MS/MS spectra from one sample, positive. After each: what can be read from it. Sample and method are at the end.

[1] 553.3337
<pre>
229.1551 (100) (C11H21N2O3+)
212.1033 (40) (C9H14N3O3+)
553.3374 (22) (precursor)
325.1878 (21) (C15H25N4O4+)
440.2487 (20)
183.1487 (18)
211.1448 (16) (C11H19N2O2+)
343.1978 (15) (C15H27N4O5+)
230.1592 (13)
70.0667 (11)
309.1436 (11) (C13H19N5O4+•)
184.1082 (10) (C8H14N3O2+)
244.1296 (9) (C10H18N3O4+)
195.0763 (8) (C9H11N2O3+)
</pre>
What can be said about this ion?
Ion C26H45N6O7+, likely [M+H]+ of C26H44N6O7; structure open. tR 2.9 min.

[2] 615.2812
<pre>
247.1112 (100) (C10H19N2O3S+)
615.2823 (33) (precursor)
369.1782 (19) (C16H25N4O6+)
240.1341 (13) (C11H18N3O3+)
150.0574 (12)
129.1019 (12) (C6H13N2O+)
351.1671 (9)
248.1180 (9)
70.0656 (8) (C4H8N+)
195.1128 (8) (C10H15N2O2+)
209.0911 (6)
249.1113 (6)
286.1408 (6) (C12H20N3O5+)
181.0980 (5) (C9H13N2O2+)
</pre>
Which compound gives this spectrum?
Ion C26H43N6O9S+, likely [M+H]+ of C26H42N6O9S; structure open. Likely class: Polypeptides. tR 2.3 min.
Possible structures for C26H42N6O9S [M+H]+ (probability): CSCCC(NC(=O)C1CCCN1C(=O)C(CCC(=O)O)NC(=O)C(CCCCN)NC(=O)C1CCC(=O)N1)C(=O)O (in silico) 0.23 | none of these 0.77

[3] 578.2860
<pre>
229.1548 (100) (C11H21N2O3+)
376.1901 (34) (C16H30N3O5S+)
312.1928 (26) (C15H26N3O4+)
185.0926 (23) (C8H13N2O3+)
350.1396 (20) (C13H24N3O6S+)
514.2867 (19) (C23H40N5O8+)
203.1032 (19) (C8H15N2O4+)
332.1290 (17) (C13H22N3O5S+)
217.1196 (15) (C9H17N2O4+)
259.0746 (14)
268.1332 (14)
120.0479 (12) (C4H10NOS+)
167.0827 (12) (C8H11N2O2+)
230.1598 (11)
</pre>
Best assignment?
Ion C24H44N5O9S+, likely [M+H]+ of C24H43N5O9S; structure open. tR 2.5 min.

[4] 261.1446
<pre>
86.0970 (100) (C5H12N+)
132.1011 (49)
130.0505 (18) (C5H8NO3+)
84.0826 (9)
129.1027 (8) (C6H13N2O+)
84.0435 (8)
195.1117 (6)
148.0599 (6) (C5H10NO4+)
102.0556 (5) (C4H8NO2+)
</pre>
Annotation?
Ion C11H21N2O5+, likely [M+H]+ of C11H20N2O5; structure open. Likely class: Carboxylic acids and derivatives. tR 0.4 min.
Possible structures for C11H20N2O5 [M+H]+ (probability): gamma-Glutamylleucine, CC(C)CC(NC(=O)CCC(N)C(=O)O)C(=O)O 0.22 | gamma-Glu-Ile, CCC(C)C(NC(=O)CCC(N)C(=O)O)C(=O)O 0.09 | 2-[[(4S)-4-amino-4-carboxybutanoyl]amino]hexanoic acid, CCCCC(NC(=O)CCC(N)C(=O)O)C(=O)O 0.05 | Glu-Leu, CC(C)CC(NC(=O)C(N)CCC(=O)O)C(=O)O 0.04 | none of these 0.60

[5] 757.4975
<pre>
195.0025 (100) (C3H9NaO6P+)
617.5491 (18) (C38H74NaO4+)
563.5002 (18) (C34H68NaO4+)
757.4927 (16) (precursor)
613.5211 (8)
164.0091 (8)
692.4262 (7)
618.5532 (7)
755.5368 (6)
585.4857 (6) (C36H66NaO4+)
305.0980 (5)
149.1321 (5) (C11H17+)
</pre>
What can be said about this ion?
Ion formula probably C39H75NaO10P+. tR 7.2 min.

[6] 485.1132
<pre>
485.1132 (100) (precursor)
133.0896 (15)
184.8875 (12)
283.1697 (11)
303.0541 (10) (C16H9FN2NaO2+)
</pre>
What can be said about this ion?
The ion is C23H21F3N2NaO3S+. Another ion of the same compound would help confirm this. tR 5.9 min.

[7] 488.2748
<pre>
445.2329 (100) (C20H39NaO7P+)
325.2731 (36)
446.2357 (28)
195.0018 (16)
427.2221 (14) (C20H37NaO6P+)
488.2736 (12) (precursor)
447.2393 (8)
120.9662 (7)
326.2753 (7)
176.9931 (6) (C3H7NaO5P+)
461.1996 (5)
365.2655 (4)
462.2025 (3)
428.2278 (3)
</pre>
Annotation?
Ion C22H44NNaO7P+, likely [M+Na]+ of C22H44NO7P; structure open. Likely class: Glycerophospholipids. tR 5.0 min.

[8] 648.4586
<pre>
507.4417 (100) (C32H59O4+)
508.4467 (33)
183.1755 (10) (C12H23O+)
135.1190 (8)
95.0867 (8)
509.4468 (7)
294.2780 (6)
257.2100 (5)
149.1337 (5) (C11H17+)
121.1010 (5) (C9H13+)
109.1016 (5) (C8H13+)
184.8930 (4)
137.1322 (3)
</pre>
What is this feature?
Level 3: PE 29:1 | C34H66NO8P | [M+H]+. tR 7.2 min.

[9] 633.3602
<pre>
183.1492 (100) (C10H19N2O+)
357.2141 (80) (C16H29N4O5+)
147.0754 (50)
211.1449 (43) (C11H19N2O2+)
358.2176 (26)
249.1590 (18) (C12H19N5O+•)
136.0769 (18) (C8H10NO+)
260.1591 (18)
70.0656 (13) (C4H8N+)
130.0500 (13) (C5H8NO3+)
217.1315 (13)
245.1291 (12) (C14H17N2O2+)
196.0605 (11) (C9H10NO4+)
277.1566 (11)
</pre>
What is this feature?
Ion C31H49N6O8+, likely [M+H]+ of C31H48N6O8; structure open. Likely class: Polypeptides. tR 2.8 min.

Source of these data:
Source: Escherichia coli
Instrument: impact HD
Study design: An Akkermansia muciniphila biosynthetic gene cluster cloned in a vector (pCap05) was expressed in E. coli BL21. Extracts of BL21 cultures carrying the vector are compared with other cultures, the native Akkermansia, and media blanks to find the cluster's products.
Genotype: carries pCap05 vector with Akkermansia BGC
Extract: methanol-water (4:1)
Strain: BL21
Data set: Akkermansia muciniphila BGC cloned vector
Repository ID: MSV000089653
